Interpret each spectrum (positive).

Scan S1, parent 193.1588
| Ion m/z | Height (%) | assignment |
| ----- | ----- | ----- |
| 55.0551 | 9 | C4H7+ |
| 57.0706 | 4 | C4H9+ |
| 67.0551 | 12 | C5H7+ |
| 69.0707 | 25 | C5H9+ |
| 70.0424 | 4 |  |
| 71.0499 | 15 | C4H7O+ |
| 79.0549 | 8 | C6H7+ |
| 81.0706 | 22 | C6H9+ |
| 83.0862 | 5 | C6H11+ |
| 85.0655 | 14 | C5H9O+ |
| 91.0548 | 8 | C7H7+ |
| 93.0704 | 27 | C7H9+ |
| 95.0497 | 34 | C6H7O+ loss of C7H14 |
| 95.0861 | 20 | C7H11+ loss of C6H10O |
| 97.0651 | 4 | C6H9O+ loss of C7H12 |
| 97.1017 | 9 | C7H13+ loss of C6H8O |
| 99.0807 | 4 |  |
| 105.0704 | 15 | C8H9+ loss of C5H12O |
| 107.0859 | 34 | C8H11+ loss of C5H10O |
| 109.0652 | 100 | C7H9O+ loss of C6H12 |
| 109.1016 | 14 | C8H13+ loss of C5H8O |
| 111.0812 | 5 | C7H11O+ loss of C6H10 |
| 119.0858 | 26 | C9H11+ loss of C4H10O |
| 121.1014 | 8 | C9H13+ loss of C4H8O |
| 123.0808 | 6 | C8H11O+ loss of C5H10 |
| 123.1170 | 18 | C9H15+ loss of C4H6O |
| 133.0648 | 3 |  |
| 133.1013 | 23 | C10H13+ loss of C3H8O |
| 135.1169 | 32 | C10H15+ loss of C3H6O |
| 137.0961 | 13 | C9H13O+ loss of C4H8 |
| 147.1173 | 5 | C11H15+ loss of C2H6O |
| 149.1326 | 8 | C11H17+ loss of C2H4O |
| 151.1122 | 7 | C10H15O+ loss of C3H6 |
| 175.1482 | 35 | C13H19+ loss of H2O |
| 178.0263 | 4 |  |
| 193.1587 | 57 | precursor |
-> The ion is C13H21O+. Estimated probability 1.00. Collision energy 27.5.
Ranked candidates for C13H20O [M+H]+: Ionone, CC(=O)C=CC1C(C)=CCCC1(C)C 0.39 | pseudoionone, CC(=O)C=CC=C(C)CCC=C(C)C 0.10 | 7-methyl-4-propan-2-yl-1,3,3a,4,5,7a-hexahydroinden-2-one, CC1=CCC(C(C)C)C2CC(=O)CC12 0.04 | not listed 0.47

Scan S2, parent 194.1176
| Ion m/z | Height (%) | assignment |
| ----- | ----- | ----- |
| 56.9656 | 5 |  |
| 79.0549 | 2 |  |
| 91.0548 | 2 |  |
| 132.0808 | 27 | C9H10N+ loss of C2H6O2 |
| 133.0886 | 13 |  |
| 145.0281 | 3 |  |
| 146.0961 | 3 |  |
| 147.1043 | 4 |  |
| 148.1119 | 100 | C10H14N+ loss of CH2O2 |
| 149.1153 | 2 |  |
| 162.0913 | 7 | C10H12NO+ loss of CH4O |
| 163.0991 | 10 |  |
| 164.1073 | 2 |  |
| 166.1230 | 2 |  |
| 176.1070 | 3 |  |
| 177.0547 | 3 |  |
| 194.1175 | 76 | precursor |
-> Ion C11H16NO2+, likely [M+H]+ of C11H15NO2; structure open. Estimated probability 0.82. Collision energy 27.5.

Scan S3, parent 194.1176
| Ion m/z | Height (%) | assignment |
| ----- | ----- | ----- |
| 56.9657 | 7 |  |
| 65.0394 | 4 |  |
| 69.0707 | 2 |  |
| 80.0502 | 10 | C5H6N+ |
| 82.0658 | 5 | C5H8N+ |
| 92.0501 | 9 | C6H6N+ |
| 93.0579 | 16 | C6H7N+• |
| 94.0657 | 15 | C6H8N+ |
| 96.0450 | 2 |  |
| 106.0737 | 2 |  |
| 110.0604 | 17 | C6H8NO+ loss of C5H8O |
| 120.0447 | 5 | C7H6NO+ loss of C4H10O |
| 138.0550 | 100 | C7H8NO2+ loss of C4H8 |
| 148.1119 | 3 |  |
| 166.1229 | 4 |  |
| 171.0329 | 2 |  |
| 189.0434 | 8 |  |
| 194.1176 | 19 | precursor |
-> Ion C11H16NO2+, likely [M+H]+ of C11H15NO2; structure open. Class: Benzene and substituted derivatives. Estimated probability 0.91. Collision energy 27.5.
Ranked candidates for C11H15NO2 [M+H]+: Butyl 4-aminobenzoate, CCCCOC(=O)c1ccc(N)cc1 0.40 | 4-(Butylamino)benzoic acid, CCCCNc1ccc(C(=O)O)cc1 0.11 | not listed 0.49

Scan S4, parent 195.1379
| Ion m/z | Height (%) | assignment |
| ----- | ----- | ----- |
| 55.0551 | 13 | C4H7+ |
| 56.9657 | 10 |  |
| 57.0344 | 4 | C3H5O+ |
| 67.0550 | 55 | C5H7+ |
| 69.0706 | 17 | C5H9+ |
| 71.0499 | 7 | C4H7O+ |
| 79.0549 | 42 | C6H7+ |
| 81.0342 | 8 | C5H5O+ |
| 81.0705 | 100 | C6H9+ |
| 83.0498 | 14 | C5H7O+ |
| 83.0861 | 9 | C6H11+ |
| 85.0655 | 5 | C5H9O+ |
| 91.0547 | 24 | C7H7+ |
| 93.0704 | 62 | C7H9+ |
| 95.0497 | 10 | C6H7O+ |
| 95.0861 | 37 | C7H11+ |
| 97.0653 | 17 | C6H9O+ loss of C6H10O |
| 105.0701 | 11 | C8H9+ loss of C4H10O2 |
| 106.0655 | 13 |  |
| 107.0496 | 7 | C7H7O+ loss of C5H12O |
| 107.0859 | 29 | C8H11+ loss of C4H8O2 |
| 109.0654 | 5 | C7H9O+ loss of C5H10O |
| 111.0807 | 8 | C7H11O+ loss of C5H8O |
| 117.0701 | 10 | C9H9+ loss of C3H10O2 |
| 121.0652 | 6 | C8H9O+ loss of C4H10O |
| 121.1012 | 7 | C9H13+ loss of C3H6O2 |
| 131.0856 | 12 | C10H11+ loss of C2H8O2 |
| 133.1013 | 15 | C10H13+ loss of C2H6O2 |
| 135.0806 | 5 | C9H11O+ loss of C3H8O |
| 135.1168 | 36 | C10H15+ loss of C2H4O2 |
| 149.1324 | 24 | C11H17+ loss of CH2O2 |
| 159.1168 | 21 | C12H15+ loss of 2 H2O |
| 163.0388 | 5 |  |
| 177.0550 | 5 |  |
| 177.1275 | 17 | C12H17O+ loss of H2O |
| 195.1379 | 18 | precursor |
-> The ion is C12H19O2+. Estimated probability 1.00. Collision energy 27.5.

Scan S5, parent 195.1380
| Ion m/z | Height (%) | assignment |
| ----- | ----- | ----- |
| 55.0551 | 16 | C4H7+ |
| 67.0550 | 83 | C5H7+ |
| 69.0706 | 14 | C5H9+ |
| 71.0499 | 7 | C4H7O+ |
| 79.0549 | 41 | C6H7+ |
| 81.0343 | 4 | C5H5O+ |
| 81.0705 | 100 | C6H9+ |
| 83.0497 | 9 | C5H7O+ |
| 83.0861 | 9 | C6H11+ |
| 85.0654 | 6 | C5H9O+ |
| 91.0548 | 23 | C7H7+ |
| 93.0704 | 62 | C7H9+ |
| 95.0496 | 8 | C6H7O+ |
| 95.0860 | 42 | C7H11+ |
| 97.0653 | 17 | C6H9O+ loss of C6H10O |
| 105.0703 | 10 | C8H9+ loss of C4H10O2 |
| 106.0653 | 5 |  |
| 107.0498 | 7 | C7H7O+ loss of C5H12O |
| 107.0859 | 26 | C8H11+ loss of C4H8O2 |
| 109.0652 | 6 | C7H9O+ loss of C5H10O |
| 111.0808 | 7 | C7H11O+ loss of C5H8O |
| 117.0338 | 5 |  |
| 117.0701 | 12 | C9H9+ loss of C3H10O2 |
| 121.0647 | 5 | C8H9O+ loss of C4H10O |
| 121.1014 | 12 | C9H13+ loss of C3H6O2 |
| 131.0856 | 14 | C10H11+ loss of C2H8O2 |
| 133.1012 | 19 | C10H13+ loss of C2H6O2 |
| 135.0806 | 7 | C9H11O+ loss of C3H8O |
| 135.1168 | 41 | C10H15+ loss of C2H4O2 |
| 145.0283 | 7 |  |
| 149.1325 | 29 | C11H17+ loss of CH2O2 |
| 151.1116 | 5 | C10H15O+ loss of C2H4O |
| 159.1168 | 28 | C12H15+ loss of 2 H2O |
| 177.0547 | 8 |  |
| 177.1275 | 20 | C12H17O+ loss of H2O |
| 195.1379 | 26 | precursor |
-> The ion is C12H19O2+. Estimated probability 1.00. Collision energy 27.5.

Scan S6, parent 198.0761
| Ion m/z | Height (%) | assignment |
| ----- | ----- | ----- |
| 53.0394 | 7 | C4H5+ |
| 55.0551 | 19 | C4H7+ |
| 56.9655 | 7 |  |
| 57.0708 | 9 | C4H9+ |
| 68.0501 | 8 | C4H6N+ |
| 69.0342 | 8 | C4H5O+ |
| 69.0706 | 19 | C5H9+ |
| 70.0660 | 10 | C4H8N+ |
| 72.0451 | 8 | C3H6NO+ |
| 74.0246 | 8 | C2H4NO2+ |
| 79.0550 | 15 | C6H7+ |
| 80.0499 | 13 | C5H6N+ |
| 81.0342 | 98 | C5H5O+ |
| 81.0704 | 7 | C6H9+ |
| 82.0658 | 9 | C5H8N+ |
| 83.0497 | 7 | C5H7O+ |
| 83.0863 | 14 | C6H11+ |
| 95.0607 | 12 |  |
| 96.0812 | 8 | C6H10N+ |
| 97.1017 | 8 |  |
| 98.0605 | 20 | C5H8NO+ |
| 99.0446 | 8 | C5H7O2+ loss of C4H5NO2 |
| 100.0397 | 6 | C4H6NO2+ loss of C5H6O2 |
| 100.0763 | 8 | C5H10NO+ loss of C4H2O3 |
| 106.0655 | 25 | C7H8N+ loss of C2H4O4 |
| 107.0495 | 44 | C7H7O+ loss of C2H5NO3 |
| 111.0445 | 8 | C6H7O2+ loss of C3H5NO2 |
| 118.0653 | 6 | C8H8N+ loss of CH4O4 |
| 124.0757 | 7 | C7H10NO+ loss of C2H2O3 |
| 126.0552 | 8 | C6H8NO2+ loss of C3H4O2 |
| 134.0603 | 23 | C8H8NO+ loss of CH2O2 + H2O |
| 135.0442 | 60 | C8H7O2+ loss of CH5NO2 |
| 139.0391 | 15 | C7H7O3+ loss of C2H5NO |
| 152.0706 | 100 | C8H10NO2+ loss of CH2O2 |
| 180.0655 | 11 | C9H10NO3+ loss of H2O |
| 198.0760 | 18 | precursor |
-> Ion C9H12NO4+, likely [M+H]+ of C9H11NO4; structure open. Estimated probability 0.91. Collision energy 27.5.

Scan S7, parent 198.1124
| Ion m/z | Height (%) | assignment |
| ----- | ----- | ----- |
| 55.0551 | 27 | C4H7+ |
| 57.0707 | 12 | C4H9+ |
| 67.0550 | 7 | C5H7+ |
| 68.0503 | 13 | C4H6N+ |
| 69.0343 | 15 | C4H5O+ |
| 69.0707 | 55 | C5H9+ |
| 70.0659 | 10 | C4H8N+ |
| 72.0452 | 10 | C3H6NO+ |
| 72.0815 | 6 | C4H10N+ |
| 79.0549 | 8 | C6H7+ |
| 80.0502 | 13 | C5H6N+ |
| 81.0342 | 100 | C5H5O+ |
| 81.0704 | 10 | C6H9+ |
| 82.0657 | 10 | C5H8N+ |
| 83.0498 | 7 | C5H7O+ |
| 83.0862 | 15 | C6H11+ |
| 84.0450 | 19 | C4H6NO+ |
| 84.0814 | 21 | C5H10N+ |
| 85.0290 | 28 | C4H5O2+ |
| 86.0970 | 21 | C5H12N+ |
| 95.0610 | 16 |  |
| 96.0448 | 7 | C5H6NO+ |
| 96.0812 | 10 | C6H10N+ |
| 97.1019 | 9 | C7H13+ |
| 98.0605 | 32 | C5H8NO+ |
| 99.0447 | 9 | C5H7O2+ loss of C5H9NO |
| 100.0398 | 9 | C4H6NO2+ loss of C6H10O |
| 102.0554 | 13 | C4H8NO2+ loss of C6H8O |
| 116.9723 | 8 |  |
| 124.0760 | 14 | C7H10NO+ loss of C3H6O2 |
| 126.0552 | 9 | C6H8NO2+ loss of C4H8O |
| 130.0500 | 60 | C5H8NO3+ loss of C5H8 |
| 152.0706 | 16 | C8H10NO2+ loss of C2H6O |
| 170.0813 | 8 | C8H12NO3+ loss of C2H4 |
| 175.9852 | 8 |  |
| 198.1123 | 83 | precursor |
-> The ion is C10H16NO3+. Estimated probability 0.97. Collision energy 27.5.

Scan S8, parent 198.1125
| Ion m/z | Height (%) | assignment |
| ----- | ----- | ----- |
| 55.0550 | 12 | C4H7+ |
| 56.9656 | 5 |  |
| 57.0707 | 6 | C4H9+ |
| 67.0550 | 4 | C5H7+ |
| 68.0502 | 4 | C4H6N+ |
| 69.0342 | 9 | C4H5O+ |
| 69.0706 | 22 | C5H9+ |
| 70.0659 | 4 | C4H8N+ |
| 72.0451 | 4 | C3H6NO+ |
| 79.0549 | 3 | C6H7+ |
| 80.0501 | 4 | C5H6N+ |
| 81.0341 | 51 | C5H5O+ |
| 81.0705 | 3 | C6H9+ |
| 82.0657 | 3 | C5H8N+ |
| 83.0498 | 3 | C5H7O+ |
| 83.0861 | 7 | C6H11+ |
| 84.0450 | 9 | C4H6NO+ |
| 84.0814 | 12 | C5H10N+ |
| 85.0289 | 16 | C4H5O2+ |
| 86.0970 | 27 | C5H12N+ |
| 87.0446 | 5 | C4H7O2+ |
| 96.0811 | 3 | C6H10N+ |
| 97.1014 | 4 | C7H13+ |
| 98.0605 | 11 | C5H8NO+ |
| 98.9757 | 3 |  |
| 99.0444 | 4 | C5H7O2+ loss of C5H9NO |
| 100.0396 | 4 | C4H6NO2+ loss of C6H10O |
| 112.0759 | 4 | C6H10NO+ loss of C4H6O2 |
| 116.9860 | 4 |  |
| 117.0337 | 4 | C8H5O+ loss of C2H11NO2 |
| 126.0551 | 4 | C6H8NO2+ loss of C4H8O |
| 130.0499 | 6 | C5H8NO3+ loss of C5H8 |
| 145.0283 | 9 |  |
| 170.1171 | 3 | C9H16NO2+ loss of CO |
| 177.0546 | 9 |  |
| 198.1124 | 100 | precursor |
-> The ion is C10H16NO3+. Estimated probability 0.97. Collision energy 27.5.

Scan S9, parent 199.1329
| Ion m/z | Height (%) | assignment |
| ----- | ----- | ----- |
| 55.0551 | 23 | C4H7+ |
| 57.0708 | 12 | C4H9+ |
| 67.0550 | 4 | C5H7+ |
| 69.0707 | 4 | C5H9+ |
| 74.0972 | 7 |  |
| 79.0549 | 4 | C6H7+ |
| 81.0341 | 6 | C5H5O+ |
| 81.0705 | 6 | C6H9+ |
| 82.0376 | 6 |  |
| 83.0498 | 9 | C5H7O+ |
| 85.0656 | 7 | C5H9O+ |
| 91.0549 | 3 |  |
| 93.0704 | 11 | C7H9+ |
| 95.0860 | 12 | C7H11+ |
| 97.0652 | 6 | C6H9O+ |
| 98.9757 | 5 |  |
| 105.0704 | 4 | C8H9+ loss of C3H10O3 |
| 107.0860 | 17 | C8H11+ loss of C3H8O3 |
| 109.0652 | 4 |  |
| 111.0444 | 100 | C6H7O2+ loss of C5H12O |
| 111.0809 | 4 |  |
| 116.9723 | 14 |  |
| 116.9858 | 5 |  |
| 121.0650 | 3 |  |
| 125.0599 | 30 | C7H9O2+ loss of C4H10O |
| 127.0756 | 4 |  |
| 131.9953 | 6 |  |
| 134.9965 | 6 |  |
| 135.0807 | 14 | C9H11O+ loss of C2H8O2 |
| 135.1170 | 18 | C10H15+ loss of CH2O2 + H2O |
| 145.1013 | 16 | C11H13+ loss of 3 H2O |
| 152.9696 | 4 |  |
| 153.1276 | 4 | C10H17O+ loss of CH2O2 |
| 163.1119 | 17 | C11H15O+ loss of 2 H2O |
| 175.9851 | 10 |  |
| 181.1226 | 23 | C11H17O2+ loss of H2O |
-> The ion is C11H19O3+. Estimated probability 1.00. Collision energy 27.5.

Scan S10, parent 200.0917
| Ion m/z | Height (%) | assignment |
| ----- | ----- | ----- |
| 55.0551 | 5 | C4H7+ |
| 56.9656 | 3 |  |
| 65.0394 | 2 |  |
| 67.0424 | 15 |  |
| 70.0659 | 2 |  |
| 73.0292 | 3 |  |
| 80.0501 | 5 | C5H6N+ |
| 82.0658 | 100 | C5H8N+ |
| 83.0499 | 3 |  |
| 84.0450 | 3 |  |
| 84.0813 | 3 |  |
| 86.0971 | 4 |  |
| 98.9758 | 5 |  |
| 100.0397 | 2 |  |
| 100.0761 | 62 | C5H10NO+ |
| 110.0603 | 4 | C6H8NO+ loss of C3H6O3 |
| 116.9862 | 5 |  |
| 128.0706 | 2 |  |
| 134.9964 | 6 |  |
| 154.0862 | 5 | C8H12NO2+ loss of CH2O2 |
| 158.0448 | 2 |  |
| 182.0811 | 10 | C9H12NO3+ loss of H2O |
| 200.0912 | 9 | precursor |
-> The ion is C9H14NO4+. Estimated probability 0.98. Collision energy 27.5.

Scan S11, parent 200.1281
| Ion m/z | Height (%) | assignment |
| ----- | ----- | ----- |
| 71.0863 | 7 | C5H11+ |
| 84.0450 | 14 | C4H6NO+ |
| 85.0290 | 28 | C4H5O2+ |
| 86.0971 | 2 |  |
| 88.1127 | 2 |  |
| 95.0133 | 2 |  |
| 102.0554 | 13 | C4H8NO2+ loss of C6H10O |
| 116.9862 | 2 |  |
| 130.0500 | 100 | C5H8NO3+ loss of C5H10 |
| 200.1281 | 84 | precursor |
-> The ion is C10H18NO3+. Estimated probability 0.98. Collision energy 27.5.

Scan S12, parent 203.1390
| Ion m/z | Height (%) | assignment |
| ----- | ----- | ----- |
| 56.0503 | 5 | C3H6N+ |
| 57.0707 | 25 | C4H9+ |
| 60.0452 | 22 | C2H6NO+ |
| 72.0815 | 2 |  |
| 74.0971 | 79 | C4H12N+ |
| 83.0496 | 2 |  |
| 83.0610 | 2 |  |
| 84.0450 | 100 | C4H6NO+ |
| 85.0290 | 8 | C4H5O2+ |
| 96.0450 | 3 |  |
| 97.0288 | 4 |  |
| 102.0553 | 5 | C4H8NO2+ |
| 114.0551 | 2 |  |
| 126.0551 | 2 |  |
| 130.0500 | 35 | C5H8NO3+ loss of C4H11N |
| 157.1335 | 17 | C8H17N2O+ loss of CH2O2 |
| 186.1124 | 66 | C9H16NO3+ loss of NH3 |
| 203.1388 | 11 | precursor |
-> Ion C9H19N2O3+, likely [M+H]+ of C9H18N2O3; structure open. Class: Carboxylic acids and derivatives. Estimated probability 0.97. Collision energy 27.5.
Ranked candidates for C9H18N2O3 [M+H]+: 2-amino-5-(butylamino)-5-oxopentanoic acid, CCCCNC(=O)CCC(N)C(=O)O 0.05 | 2-amino-5-(2-methylpropylamino)-5-oxopentanoic acid, CC(C)CNC(=O)CCC(N)C(=O)O (in silico) 0.05 | not listed 0.90

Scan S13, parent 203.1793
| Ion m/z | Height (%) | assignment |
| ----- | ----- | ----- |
| 55.0551 | 11 | C4H7+ |
| 60.0452 | 23 |  |
| 67.0550 | 27 | C5H7+ |
| 68.9979 | 3 |  |
| 69.0706 | 18 | C5H9+ |
| 79.0548 | 11 | C6H7+ |
| 81.0705 | 46 | C6H9+ |
| 83.0861 | 6 | C6H11+ |
| 84.0452 | 7 |  |
| 91.0547 | 21 | C7H7+ |
| 93.0704 | 20 | C7H9+ |
| 95.0860 | 71 | C7H11+ |
| 96.0448 | 5 |  |
| 97.0288 | 3 |  |
| 105.0702 | 64 | C8H9+ loss of C7H14 |
| 107.0858 | 33 | C8H11+ loss of C7H12 |
| 109.1015 | 68 | C8H13+ loss of C7H10 |
| 114.0550 | 3 |  |
| 117.0699 | 4 | C9H9+ loss of C6H14 |
| 119.0857 | 63 | C9H11+ loss of C6H12 |
| 121.1014 | 22 | C9H13+ loss of C6H10 |
| 123.1171 | 11 | C9H15+ loss of C6H8 |
| 126.0554 | 8 |  |
| 129.0699 | 3 |  |
| 131.0856 | 4 | C10H11+ loss of C5H12 |
| 133.0498 | 4 |  |
| 133.1012 | 40 | C10H13+ loss of C5H10 |
| 135.1167 | 8 | C10H15+ loss of C5H8 |
| 145.1011 | 7 | C11H13+ loss of C4H10 |
| 147.1168 | 76 | C11H15+ loss of C4H8 |
| 159.1166 | 4 | C12H15+ loss of C3H8 |
| 160.1237 | 3 |  |
| 161.0955 | 4 |  |
| 161.1325 | 26 | C12H17+ loss of C3H6 |
| 175.1481 | 10 | C13H19+ loss of C2H4 |
| 203.1795 | 100 | precursor |
-> The ion is C15H23+. Estimated probability 1.00. Collision energy 27.5.

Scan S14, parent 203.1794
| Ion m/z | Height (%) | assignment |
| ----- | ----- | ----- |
| 55.0551 | 8 | C4H7+ |
| 57.0707 | 1 |  |
| 60.0452 | 5 |  |
| 67.0551 | 20 | C5H7+ |
| 69.0707 | 8 | C5H9+ |
| 79.0549 | 10 | C6H7+ |
| 81.0706 | 43 | C6H9+ |
| 83.0861 | 3 | C6H11+ |
| 84.0451 | 2 |  |
| 91.0548 | 14 | C7H7+ |
| 93.0705 | 24 | C7H9+ |
| 95.0861 | 69 | C7H11+ |
| 97.1015 | 2 |  |
| 105.0703 | 44 | C8H9+ loss of C7H14 |
| 107.0860 | 38 | C8H11+ loss of C7H12 |
| 109.0653 | 2 |  |
| 109.1016 | 46 | C8H13+ loss of C7H10 |
| 119.0859 | 39 | C9H11+ loss of C6H12 |
| 121.1015 | 17 | C9H13+ loss of C6H10 |
| 123.1170 | 7 | C9H15+ loss of C6H8 |
| 126.0550 | 3 |  |
| 129.0702 | 1 |  |
| 131.0854 | 2 |  |
| 133.1013 | 26 | C10H13+ loss of C5H10 |
| 135.1168 | 5 | C10H15+ loss of C5H8 |
| 145.1013 | 4 | C11H13+ loss of C4H10 |
| 147.1169 | 53 | C11H15+ loss of C4H8 |
| 159.1166 | 3 |  |
| 161.1327 | 19 | C12H17+ loss of C3H6 |
| 175.1484 | 11 | C13H19+ loss of C2H4 |
| 203.1796 | 100 | precursor |
-> The ion is C15H23+. Estimated probability 1.00. Collision energy 27.5.

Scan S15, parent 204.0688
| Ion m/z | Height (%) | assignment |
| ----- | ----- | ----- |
| 53.0395 | 3 |  |
| 55.0551 | 3 |  |
| 58.9959 | 5 | C2H3S+ |
| 60.0452 | 47 | C2H6NO+ |
| 68.0503 | 5 | C4H6N+ |
| 81.0341 | 3 |  |
| 83.0498 | 4 |  |
| 84.0450 | 5 | C4H6NO+ |
| 85.0113 | 3 |  |
| 85.0290 | 5 | C4H5O2+ |
| 87.0269 | 5 | C4H7S+ |
| 96.0449 | 8 | C5H6NO+ |
| 97.0113 | 2 |  |
| 97.0289 | 8 | C5H5O2+ |
| 110.0604 | 3 |  |
| 114.0552 | 7 | C5H8NO2+ loss of C3H6OS |
| 115.0215 | 100 | C5H7OS+ loss of C3H7NO2 |
| 126.0552 | 7 | C6H8NO2+ loss of C2H6OS |
| 140.0525 | 3 |  |
| 168.0656 | 3 |  |
| 186.0580 | 3 |  |
| 187.0423 | 2 |  |
-> The ion is C8H14NO3S+. Class: Carboxylic acids and derivatives. Estimated probability 0.98. Collision energy 27.5.
Ranked candidates for C8H13NO3S [M+H]+: NC(CSC1CCCC1=O)C(=O)O (in silico) 0.10 | CC(=O)C=C(C)SCC(N)C(=O)O (in silico) 0.05 | not listed 0.85

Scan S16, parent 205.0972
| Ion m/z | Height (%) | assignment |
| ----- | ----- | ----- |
| 60.0452 | 5 | C2H6NO+ |
| 61.0486 | 2 |  |
| 105.0705 | 4 | C8H9+ |
| 114.0553 | 2 |  |
| 115.0544 | 8 | C9H7+ loss of C2H6N2O2 |
| 117.0576 | 4 |  |
| 118.0654 | 2 |  |
| 119.0733 | 15 | C8H9N+• |
| 132.0809 | 31 | C9H10N+ loss of C2H3NO2 |
| 142.0652 | 9 | C10H8N+ loss of CH5NO2 |
| 149.0233 | 5 |  |
| 159.0918 | 100 | C10H11N2+ loss of CH2O2 |
| 178.0500 | 5 |  |
| 205.0971 | 7 | precursor |
-> Ion C11H13N2O2+, likely [M+H]+ of C11H12N2O2; structure open. Class: Carboxylic acids and derivatives. Estimated probability 0.99. Collision energy 27.5.
Ranked candidates for C11H12N2O2 [M+H]+: 2-amino-3-[4-(cyanomethyl)phenyl]propanoic acid, N#CCc1ccc(CC(N)C(=O)O)cc1 0.24 | 3-(7aH-indol-3-yl)-2-aminopropanoic acid, NC(CC1=C2C=CC=CC2N=C1)C(=O)O 0.07 | N#CCNC(Cc1ccccc1)C(=O)O (in silico) 0.03 | not listed 0.66

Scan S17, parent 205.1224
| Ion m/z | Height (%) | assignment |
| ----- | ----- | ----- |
| 60.0452 | 3 |  |
| 67.0551 | 2 |  |
| 69.0343 | 4 | C4H5O+ |
| 71.0499 | 3 |  |
| 79.0549 | 5 | C6H7+ |
| 81.0705 | 7 | C6H9+ |
| 85.0290 | 2 |  |
| 91.0547 | 9 | C7H7+ |
| 93.0704 | 7 | C7H9+ |
| 95.0497 | 3 |  |
| 97.0288 | 2 |  |
| 97.0653 | 3 |  |
| 103.0547 | 2 |  |
| 105.0703 | 24 | C8H9+ |
| 107.0859 | 7 | C8H11+ loss of C5H6O2 |
| 109.0651 | 18 | C7H9O+ loss of C6H8O |
| 115.0543 | 3 |  |
| 117.0702 | 14 | C9H9+ loss of C4H8O2 |
| 119.0857 | 8 | C9H11+ loss of C4H6O2 |
| 121.0649 | 6 | C8H9O+ loss of C5H8O |
| 121.1015 | 2 |  |
| 129.0697 | 6 | C10H9+ loss of C3H8O2 |
| 130.0779 | 9 |  |
| 131.0856 | 14 | C10H11+ loss of C3H6O2 |
| 135.0806 | 3 |  |
| 143.0855 | 6 | C11H11+ loss of C2H6O2 |
| 144.0934 | 6 |  |
| 145.0647 | 4 | C10H9O+ loss of C3H8O |
| 145.1011 | 100 | C11H13+ loss of C2H4O2 |
| 149.0233 | 9 |  |
| 159.1168 | 33 | C12H15+ loss of CH2O2 |
| 163.1116 | 5 | C11H15O+ loss of C2H2O |
| 169.1012 | 4 |  |
| 177.1272 | 6 | C12H17O+ loss of CO |
| 187.1117 | 13 | C13H15O+ loss of H2O |
| 205.1223 | 34 | precursor |
-> The ion is C13H17O2+. Estimated probability 1.00. Collision energy 27.5.

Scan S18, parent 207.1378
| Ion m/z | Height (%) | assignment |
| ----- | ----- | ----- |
| 55.0549 | 8 | C4H7+ |
| 67.0550 | 32 | C5H7+ |
| 69.0342 | 7 | C4H5O+ |
| 69.0705 | 5 | C5H9+ |
| 70.9549 | 7 |  |
| 79.0548 | 7 | C6H7+ |
| 81.0705 | 12 | C6H9+ |
| 85.0290 | 13 | C4H5O2+ |
| 85.0652 | 11 | C5H9O+ |
| 91.0549 | 13 | C7H7+ |
| 93.0706 | 15 | C7H9+ |
| 95.0495 | 7 | C6H7O+ |
| 95.0860 | 100 | C7H11+ |
| 105.0703 | 23 | C8H9+ |
| 107.0859 | 26 | C8H11+ |
| 109.0649 | 7 | C7H9O+ loss of C6H10O |
| 109.1013 | 7 | C8H13+ loss of C5H6O2 |
| 119.0859 | 42 | C9H11+ loss of C4H8O2 |
| 121.1013 | 22 | C9H13+ loss of C4H6O2 |
| 123.0805 | 78 | C8H11O+ loss of C5H8O |
| 123.1168 | 16 | C9H15+ loss of C4H4O2 |
| 131.0854 | 8 | C10H11+ loss of C3H8O2 |
| 133.1012 | 7 | C10H13+ loss of C3H6O2 |
| 145.1011 | 6 | C11H13+ loss of C2H6O2 |
| 147.0449 | 5 |  |
| 147.0802 | 8 | C10H11O+ loss of C3H8O |
| 147.1165 | 20 | C11H15+ loss of C2H4O2 |
| 149.0961 | 72 | C10H13O+ loss of C3H6O |
| 156.0934 | 7 |  |
| 161.1325 | 26 | C12H17+ loss of CH2O2 |
| 165.1276 | 14 | C11H17O+ loss of C2H2O |
| 171.1168 | 5 | C13H15+ loss of 2 H2O |
| 174.1037 | 7 |  |
| 175.0392 | 6 |  |
| 189.1271 | 32 | C13H17O+ loss of H2O |
| 207.1380 | 47 | precursor |
-> The ion is C13H19O2+. Estimated probability 1.00. Collision energy 27.5.
Ranked candidates for C13H18O2 [M+H]+: 4-Oxo-b-ionone, CC(=O)C=CC1=C(C)C(=O)CCC1(C)C 0.08 | 3,5,5-trimethyl-4-[(E)-3-oxobut-1-enyl]cyclohex-2-en-1-one, CC(=O)C=CC1C(C)=CC(=O)CC1(C)C 0.05 | not listed 0.87

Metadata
Organism listed for the study: Hemerocallis fulva
Mass spectrometer: Q Exactive
Data set: Reference metabolome of Hemerocallis fulva, several tissues, redundant spectra removed
